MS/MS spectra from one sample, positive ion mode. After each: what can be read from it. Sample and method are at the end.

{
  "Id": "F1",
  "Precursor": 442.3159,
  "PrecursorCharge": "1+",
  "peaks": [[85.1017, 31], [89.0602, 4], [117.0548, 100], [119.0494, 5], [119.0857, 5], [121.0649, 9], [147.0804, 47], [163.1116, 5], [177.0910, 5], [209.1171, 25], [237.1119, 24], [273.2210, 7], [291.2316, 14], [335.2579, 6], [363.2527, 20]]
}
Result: Ion C24H44NO6+, likely [M+NH4]+ of C24H40O6; structure open. It comes off at 10.6 min.
Peak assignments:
  363.2527 C22H35O4+ (loss of C2H9NO2)
  335.2579 C21H35O3+
  291.2316 C19H31O2+
  237.1119 C13H17O4+
  209.1171 C12H17O3+
  177.0910 C11H13O2+
  163.1116 C11H15O+
  147.0804 C10H11O+
  121.0649 C8H9O+
  119.0857 C9H11+
  119.0494 C8H7O+
  117.0548 C5H9O3+
  85.1017 C6H13+

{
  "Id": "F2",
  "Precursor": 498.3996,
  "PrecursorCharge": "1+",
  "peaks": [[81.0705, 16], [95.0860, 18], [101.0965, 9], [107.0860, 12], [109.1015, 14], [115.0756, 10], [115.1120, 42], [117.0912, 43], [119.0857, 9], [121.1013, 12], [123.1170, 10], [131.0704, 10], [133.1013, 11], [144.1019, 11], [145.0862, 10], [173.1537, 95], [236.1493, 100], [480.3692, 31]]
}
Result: Ion formula C25H56NO8+; adduct and structure open. Class: Organooxygen compounds. It comes off at 10.3 min.
Peak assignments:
  236.1493 C10H22NO5+
  173.1537 C10H21O2+
  131.0704 C6H11O3+
  123.1170 C9H15+
  119.0857 C9H11+
  117.0912 C6H13O2+
  115.1120 C7H15O+
  115.0756 C6H11O2+
  109.1015 C8H13+
  107.0860 C8H11+
  101.0965 C6H13O+
  95.0860 C7H11+
  81.0705 C6H9+

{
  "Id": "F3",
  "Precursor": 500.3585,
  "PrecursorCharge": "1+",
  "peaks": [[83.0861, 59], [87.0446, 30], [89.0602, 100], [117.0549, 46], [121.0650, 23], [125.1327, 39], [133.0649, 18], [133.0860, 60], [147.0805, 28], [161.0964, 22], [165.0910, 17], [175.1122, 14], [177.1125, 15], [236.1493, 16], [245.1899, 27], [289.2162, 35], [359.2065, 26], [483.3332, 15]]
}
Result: Ion C27H50NO7+, likely [M+NH4]+ of C27H46O7; structure open. It comes off at 10.5 min.
Peak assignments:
  483.3332 C27H47O7+ (loss of NH3)
  359.2065 C18H31O7+
  245.1899 C17H25O+
  236.1493 C10H22NO5+
  175.1122 C12H15O+
  165.0910 C10H13O2+
  161.0964 C11H13O+
  147.0805 C10H11O+
  133.0649 C9H9O+
  125.1327 C9H17+
  121.0650 C8H9O+
  117.0549 C5H9O3+
  87.0446 C4H7O2+
  83.0861 C6H11+

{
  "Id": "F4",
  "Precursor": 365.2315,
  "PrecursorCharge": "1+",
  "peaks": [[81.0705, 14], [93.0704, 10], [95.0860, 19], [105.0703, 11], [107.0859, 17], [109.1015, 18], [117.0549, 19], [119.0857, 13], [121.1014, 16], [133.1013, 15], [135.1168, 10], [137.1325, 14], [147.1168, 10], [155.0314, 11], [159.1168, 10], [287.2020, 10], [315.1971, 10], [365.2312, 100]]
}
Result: Ion formula C21H33O5+; adduct and structure open. This ion alone may not settle the call. It comes off at 10.4 min.
Peak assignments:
  365.2312 C21H33O5+ (precursor)
  159.1168 C12H15+
  147.1168 C11H15+
  137.1325 C10H17+
  135.1168 C10H15+
  119.0857 C9H11+
  117.0549 C5H9O3+
  109.1015 C8H13+
  107.0859 C8H11+
  105.0703 C8H9+
  95.0860 C7H11+
  93.0704 C7H9+
  81.0705 C6H9+

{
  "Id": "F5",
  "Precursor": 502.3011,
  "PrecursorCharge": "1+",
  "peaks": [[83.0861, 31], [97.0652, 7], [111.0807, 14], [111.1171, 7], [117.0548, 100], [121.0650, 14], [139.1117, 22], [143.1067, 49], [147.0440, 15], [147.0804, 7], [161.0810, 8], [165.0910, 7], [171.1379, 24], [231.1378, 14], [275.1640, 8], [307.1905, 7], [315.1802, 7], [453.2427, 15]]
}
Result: Ion C25H44NO9+, likely [M+NH4]+ of C25H40O9; structure open. It comes off at 9.8 min.
Peak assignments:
  315.1802 C16H27O6+
  307.1905 C18H27O4+
  275.1640 C17H23O3+
  231.1378 C15H19O2+
  171.1379 C10H19O2+
  165.0910 C10H13O2+
  161.0810 C7H13O4+
  147.0804 C10H11O+
  147.0440 C9H7O2+
  143.1067 C8H15O2+
  139.1117 C9H15O+
  121.0650 C8H9O+
  117.0548 C5H9O3+
  111.1171 C8H15+
  111.0807 C7H11O+
  97.0652 C6H9O+
  83.0861 C6H11+

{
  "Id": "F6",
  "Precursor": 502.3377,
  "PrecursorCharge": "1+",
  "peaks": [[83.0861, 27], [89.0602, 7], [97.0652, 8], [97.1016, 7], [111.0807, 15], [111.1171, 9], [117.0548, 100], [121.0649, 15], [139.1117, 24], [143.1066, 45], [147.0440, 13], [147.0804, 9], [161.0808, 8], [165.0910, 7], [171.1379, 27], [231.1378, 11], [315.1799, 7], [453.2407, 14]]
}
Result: Ion C26H48NO8+, likely [M+NH4]+ of C26H44O8; structure open. It comes off at 9.9 min.
Peak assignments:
  315.1799 C16H27O6+
  231.1378 C15H19O2+
  171.1379 C10H19O2+
  165.0910 C10H13O2+
  161.0808 C7H13O4+
  147.0804 C10H11O+
  147.0440 C9H7O2+
  143.1066 C8H15O2+
  139.1117 C9H15O+
  121.0649 C8H9O+
  117.0548 C5H9O3+
  111.1171 C8H15+
  111.0807 C7H11O+
  97.1016 C7H13+
  97.0652 C6H9O+
  89.0602 C4H9O2+
  83.0861 C6H11+

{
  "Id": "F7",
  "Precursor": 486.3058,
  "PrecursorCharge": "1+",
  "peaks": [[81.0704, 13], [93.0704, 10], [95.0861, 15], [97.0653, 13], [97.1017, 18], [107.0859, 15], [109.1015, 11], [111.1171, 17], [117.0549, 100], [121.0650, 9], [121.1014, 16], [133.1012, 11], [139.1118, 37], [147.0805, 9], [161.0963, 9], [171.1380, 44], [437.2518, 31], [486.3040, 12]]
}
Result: Ion C25H44NO8+, likely [M+NH4]+ of C25H40O8; structure open. It comes off at 10.5 min.
Peak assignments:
  486.3040 C25H44NO8+ (precursor)
  171.1380 C10H19O2+
  161.0963 C11H13O+
  147.0805 C10H11O+
  139.1118 C9H15O+
  121.0650 C8H9O+
  117.0549 C5H9O3+
  111.1171 C8H15+
  109.1015 C8H13+
  107.0859 C8H11+
  97.1017 C7H13+
  97.0653 C6H9O+
  95.0861 C7H11+
  93.0704 C7H9+
  81.0704 C6H9+

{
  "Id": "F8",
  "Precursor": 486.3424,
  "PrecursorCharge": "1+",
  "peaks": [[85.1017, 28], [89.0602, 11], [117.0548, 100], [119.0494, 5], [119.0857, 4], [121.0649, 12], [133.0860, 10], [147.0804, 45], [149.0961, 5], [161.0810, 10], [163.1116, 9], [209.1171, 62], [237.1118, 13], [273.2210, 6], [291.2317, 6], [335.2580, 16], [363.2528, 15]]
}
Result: Ion C26H48NO7+, likely [M+NH4]+ of C26H44O7; structure open. It comes off at 10.6 min.
Peak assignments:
  335.2580 C21H35O3+
  291.2317 C19H31O2+
  237.1118 C13H17O4+
  209.1171 C12H17O3+
  163.1116 C11H15O+
  161.0810 C7H13O4+
  149.0961 C10H13O+
  147.0804 C10H11O+
  121.0649 C8H9O+
  119.0857 C9H11+
  119.0494 C8H7O+
  117.0548 C5H9O3+
  85.1017 C6H13+

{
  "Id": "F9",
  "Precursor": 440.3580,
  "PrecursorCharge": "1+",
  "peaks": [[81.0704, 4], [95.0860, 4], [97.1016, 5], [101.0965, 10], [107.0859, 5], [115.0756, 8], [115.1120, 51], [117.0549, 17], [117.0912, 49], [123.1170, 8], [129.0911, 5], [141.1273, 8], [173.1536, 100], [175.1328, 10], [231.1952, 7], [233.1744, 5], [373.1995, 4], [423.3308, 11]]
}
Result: Ion C22H50NO7+, likely [M+NH4]+ of C22H46O7; structure open. Class: Organooxygen compounds. It comes off at 10.0 min.
Peak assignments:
  423.3308 C22H47O7+ (loss of NH3)
  233.1744 C12H25O4+
  231.1952 C13H27O3+
  175.1328 C9H19O3+
  173.1536 C10H21O2+
  141.1273 C9H17O+
  129.0911 C7H13O2+
  123.1170 C9H15+
  117.0912 C6H13O2+
  117.0549 C5H9O3+
  115.1120 C7H15O+
  115.0756 C6H11O2+
  107.0859 C8H11+
  101.0965 C6H13O+
  97.1016 C7H13+
  95.0860 C7H11+
  81.0704 C6H9+
Candidates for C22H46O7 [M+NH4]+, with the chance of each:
  CCCCOCC(C)OCC(C)OCC(C)OCC(C)OCC(C)OCC(C)O 0.24
  CCCCOC(C)COC(C)COC(C)COC(C)COC(C)COC(C)CO 0.07
  none of these 0.69

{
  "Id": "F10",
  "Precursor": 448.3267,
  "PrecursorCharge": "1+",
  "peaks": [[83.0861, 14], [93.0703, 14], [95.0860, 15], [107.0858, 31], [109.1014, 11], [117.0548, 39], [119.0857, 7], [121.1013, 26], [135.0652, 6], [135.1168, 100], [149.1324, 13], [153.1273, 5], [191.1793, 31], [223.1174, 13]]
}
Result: Ion C23H46NO7+, likely [M+NH4]+ of C23H42O7; structure open. It comes off at 10.2 min.
Peak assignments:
  223.1174 C9H19O6+
  191.1793 C14H23+
  153.1273 C10H17O+
  149.1324 C11H17+
  135.1168 C10H15+
  119.0857 C9H11+
  117.0548 C5H9O3+
  109.1014 C8H13+
  107.0858 C8H11+
  95.0860 C7H11+
  93.0703 C7H9+
  83.0861 C6H11+

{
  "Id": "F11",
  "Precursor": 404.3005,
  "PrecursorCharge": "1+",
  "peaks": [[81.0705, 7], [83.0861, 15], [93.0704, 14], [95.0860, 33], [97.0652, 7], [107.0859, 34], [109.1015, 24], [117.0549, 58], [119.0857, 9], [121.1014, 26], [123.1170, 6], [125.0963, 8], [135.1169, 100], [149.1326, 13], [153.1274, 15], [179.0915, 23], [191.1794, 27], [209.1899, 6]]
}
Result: Ion C21H42NO6+, likely [M+NH4]+ of C21H38O6; structure open. It comes off at 10.4 min.
Peak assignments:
  209.1899 C14H25O+
  191.1794 C14H23+
  179.0915 C7H15O5+
  153.1274 C10H17O+
  149.1326 C11H17+
  135.1169 C10H15+
  125.0963 C8H13O+
  123.1170 C9H15+
  119.0857 C9H11+
  117.0549 C5H9O3+
  109.1015 C8H13+
  107.0859 C8H11+
  97.0652 C6H9O+
  95.0860 C7H11+
  93.0704 C7H9+
  83.0861 C6H11+
  81.0705 C6H9+

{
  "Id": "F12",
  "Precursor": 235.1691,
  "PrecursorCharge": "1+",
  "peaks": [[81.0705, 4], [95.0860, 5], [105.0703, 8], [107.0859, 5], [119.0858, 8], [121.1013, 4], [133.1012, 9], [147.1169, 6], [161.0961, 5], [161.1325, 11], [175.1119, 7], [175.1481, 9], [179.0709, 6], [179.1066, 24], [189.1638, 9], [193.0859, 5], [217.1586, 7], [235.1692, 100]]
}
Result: Ion formula C15H23O2+; adduct and structure open. It comes off at 10.3 min.
Peak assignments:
  235.1692 C15H23O2+ (precursor)
  217.1586 C15H21O+ (loss of H2O)
  189.1638 C14H21+ (loss of CH2O2)
  179.1066 C11H15O2+ (loss of C4H8)
  175.1481 C13H19+ (loss of C2H4O2)
  175.1119 C12H15O+ (loss of C3H8O)
  161.1325 C12H17+ (loss of C3H6O2)
  161.0961 C11H13O+ (loss of C4H10O)
  147.1169 C11H15+ (loss of C4H8O2)
  119.0858 C9H11+
  107.0859 C8H11+
  105.0703 C8H9+
  95.0860 C7H11+
  81.0705 C6H9+

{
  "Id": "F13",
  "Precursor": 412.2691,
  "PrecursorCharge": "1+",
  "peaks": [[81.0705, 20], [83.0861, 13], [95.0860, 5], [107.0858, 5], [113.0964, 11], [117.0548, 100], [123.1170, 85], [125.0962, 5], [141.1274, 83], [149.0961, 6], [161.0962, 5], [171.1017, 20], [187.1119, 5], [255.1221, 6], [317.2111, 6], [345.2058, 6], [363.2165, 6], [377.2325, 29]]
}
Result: Ion C22H38NO6+, likely [M+NH4]+ of C22H34O6; structure open. It comes off at 9.9 min.
Peak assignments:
  377.2325 C22H33O5+ (loss of H2O + NH3)
  363.2165 C21H31O5+ (loss of CH7NO)
  345.2058 C21H29O4+ (loss of CH9NO2)
  317.2111 C20H29O3+ (loss of C2H9NO3)
  255.1221 C13H19O5+
  187.1119 C13H15O+
  171.1017 C9H15O3+
  161.0962 C11H13O+
  149.0961 C10H13O+
  141.1274 C9H17O+
  125.0962 C8H13O+
  123.1170 C9H15+
  117.0548 C5H9O3+
  113.0964 C7H13O+
  107.0858 C8H11+
  95.0860 C7H11+
  83.0861 C6H11+
  81.0705 C6H9+

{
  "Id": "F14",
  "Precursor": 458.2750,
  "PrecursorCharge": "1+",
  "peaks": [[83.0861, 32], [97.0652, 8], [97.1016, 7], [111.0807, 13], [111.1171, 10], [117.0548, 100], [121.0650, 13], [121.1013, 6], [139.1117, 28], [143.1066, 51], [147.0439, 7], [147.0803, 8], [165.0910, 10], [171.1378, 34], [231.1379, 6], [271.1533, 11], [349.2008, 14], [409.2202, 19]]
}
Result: Ion C23H40NO8+, likely [M+NH4]+ of C23H36O8; structure open. It comes off at 9.9 min.
Peak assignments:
  349.2008 C20H29O5+
  271.1533 C14H23O5+
  231.1379 C15H19O2+
  171.1378 C10H19O2+
  165.0910 C10H13O2+
  147.0803 C10H11O+
  147.0439 C9H7O2+
  143.1066 C8H15O2+
  139.1117 C9H15O+
  121.0650 C8H9O+
  117.0548 C5H9O3+
  111.1171 C8H15+
  111.0807 C7H11O+
  97.1016 C7H13+
  97.0652 C6H9O+
  83.0861 C6H11+

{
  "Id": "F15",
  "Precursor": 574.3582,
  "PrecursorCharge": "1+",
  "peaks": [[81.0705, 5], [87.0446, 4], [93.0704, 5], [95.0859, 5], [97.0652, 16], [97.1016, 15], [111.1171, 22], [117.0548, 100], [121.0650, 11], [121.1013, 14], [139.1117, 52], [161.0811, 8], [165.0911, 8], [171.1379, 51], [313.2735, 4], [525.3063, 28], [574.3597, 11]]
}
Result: Ion C29H52NO10+, likely [M+NH4]+ of C29H48O10; structure open. It comes off at 10.2 min.
Peak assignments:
  574.3597 C29H52NO10+ (precursor)
  525.3063 C28H45O9+ (loss of CH7NO)
  313.2735 C19H37O3+
  171.1379 C10H19O2+
  165.0911 C10H13O2+
  161.0811 C7H13O4+
  139.1117 C9H15O+
  121.0650 C8H9O+
  117.0548 C5H9O3+
  111.1171 C8H15+
  97.1016 C7H13+
  97.0652 C6H9O+
  95.0859 C7H11+
  93.0704 C7H9+
  87.0446 C4H7O2+
  81.0705 C6H9+

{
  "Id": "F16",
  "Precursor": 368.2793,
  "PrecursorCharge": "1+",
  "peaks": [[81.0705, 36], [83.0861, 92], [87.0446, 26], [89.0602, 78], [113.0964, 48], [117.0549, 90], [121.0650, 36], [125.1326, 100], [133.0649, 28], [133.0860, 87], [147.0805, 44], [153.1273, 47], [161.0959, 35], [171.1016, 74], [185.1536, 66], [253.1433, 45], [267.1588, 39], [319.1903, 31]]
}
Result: Ion C21H38NO4+, likely [M+NH4]+ of C21H34O4; structure open. It comes off at 10.5 min.
Peak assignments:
  267.1588 C15H23O4+
  253.1433 C14H21O4+
  185.1536 C11H21O2+
  171.1016 C9H15O3+
  161.0959 C11H13O+
  153.1273 C10H17O+
  147.0805 C10H11O+
  133.0649 C9H9O+
  125.1326 C9H17+
  121.0650 C8H9O+
  117.0549 C5H9O3+
  113.0964 C7H13O+
  87.0446 C4H7O2+
  83.0861 C6H11+
  81.0705 C6H9+

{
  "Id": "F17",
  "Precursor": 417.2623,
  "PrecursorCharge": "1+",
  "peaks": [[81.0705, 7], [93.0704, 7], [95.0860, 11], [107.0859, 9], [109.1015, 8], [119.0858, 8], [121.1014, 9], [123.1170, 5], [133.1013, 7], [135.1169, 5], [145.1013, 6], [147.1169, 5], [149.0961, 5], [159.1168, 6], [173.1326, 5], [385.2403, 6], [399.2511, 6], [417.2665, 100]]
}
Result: Level 3: related to the [M+H]+ ion of Gamabufotalin, CC12CCC(O)CC1CCC1C2C(O)CC2(C)C(c3ccc(=O)oc3)CCC12O, with +CH2 (+14.0157 Da). Formula C25H36O5, [M+H]+. Treat the relationship as a lead only. It comes off at 10.5 min.
Peak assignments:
  417.2665 C25H37O5+ (precursor)
  173.1326 C13H17+
  159.1168 C12H15+
  147.1169 C11H15+
  135.1169 C10H15+
  123.1170 C9H15+
  119.0858 C9H11+
  109.1015 C8H13+
  107.0859 C8H11+
  95.0860 C7H11+
  93.0704 C7H9+
  81.0705 C6H9+

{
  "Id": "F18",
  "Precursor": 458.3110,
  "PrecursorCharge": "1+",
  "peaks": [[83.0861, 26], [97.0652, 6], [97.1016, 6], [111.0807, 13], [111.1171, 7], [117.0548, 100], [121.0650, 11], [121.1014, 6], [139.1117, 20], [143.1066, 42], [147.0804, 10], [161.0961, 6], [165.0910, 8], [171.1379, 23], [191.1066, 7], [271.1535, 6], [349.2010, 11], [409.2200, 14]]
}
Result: Ion C24H44NO7+, likely [M+NH4]+ of C24H40O7; structure open. It comes off at 9.9 min.
Peak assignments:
  271.1535 C14H23O5+
  191.1066 C12H15O2+
  171.1379 C10H19O2+
  165.0910 C10H13O2+
  161.0961 C11H13O+
  147.0804 C10H11O+
  143.1066 C8H15O2+
  139.1117 C9H15O+
  121.0650 C8H9O+
  117.0548 C5H9O3+
  111.1171 C8H15+
  111.0807 C7H11O+
  97.1016 C7H13+
  97.0652 C6H9O+
  83.0861 C6H11+

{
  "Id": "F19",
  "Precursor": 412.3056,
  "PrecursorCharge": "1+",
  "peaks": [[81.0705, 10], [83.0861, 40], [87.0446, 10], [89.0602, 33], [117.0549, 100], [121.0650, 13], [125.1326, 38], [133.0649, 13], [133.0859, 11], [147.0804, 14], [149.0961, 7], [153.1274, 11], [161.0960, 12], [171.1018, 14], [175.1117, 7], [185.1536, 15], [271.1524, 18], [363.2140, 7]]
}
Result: Ion C23H42NO5+, likely [M+NH4]+ of C23H38O5; structure open. It comes off at 10.5 min.
Peak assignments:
  185.1536 C11H21O2+
  175.1117 C12H15O+
  171.1018 C9H15O3+
  161.0960 C11H13O+
  153.1274 C10H17O+
  149.0961 C10H13O+
  147.0804 C10H11O+
  133.0649 C9H9O+
  125.1326 C9H17+
  121.0650 C8H9O+
  117.0549 C5H9O3+
  87.0446 C4H7O2+
  83.0861 C6H11+
  81.0705 C6H9+

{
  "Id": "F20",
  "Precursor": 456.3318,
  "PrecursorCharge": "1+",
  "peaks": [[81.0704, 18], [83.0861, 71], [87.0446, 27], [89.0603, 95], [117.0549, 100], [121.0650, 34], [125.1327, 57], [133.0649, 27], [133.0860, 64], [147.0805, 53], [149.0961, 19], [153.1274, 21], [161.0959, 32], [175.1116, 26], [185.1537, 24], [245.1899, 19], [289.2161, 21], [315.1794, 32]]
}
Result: Ion C25H46NO6+, likely [M+NH4]+ of C25H42O6; structure open. It comes off at 10.5 min.
Peak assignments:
  245.1899 C17H25O+
  185.1537 C11H21O2+
  175.1116 C12H15O+
  161.0959 C11H13O+
  153.1274 C10H17O+
  149.0961 C10H13O+
  147.0805 C10H11O+
  133.0649 C9H9O+
  125.1327 C9H17+
  121.0650 C8H9O+
  117.0549 C5H9O3+
  87.0446 C4H7O2+
  83.0861 C6H11+
  81.0704 C6H9+

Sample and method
Source given for the study: environmental samples
MS platform: Q Exactive
Preparation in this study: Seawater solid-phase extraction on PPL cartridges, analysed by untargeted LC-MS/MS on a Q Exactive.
Material: coastal sea water DOM
Extract: PPL solid-phase extraction
Dataset: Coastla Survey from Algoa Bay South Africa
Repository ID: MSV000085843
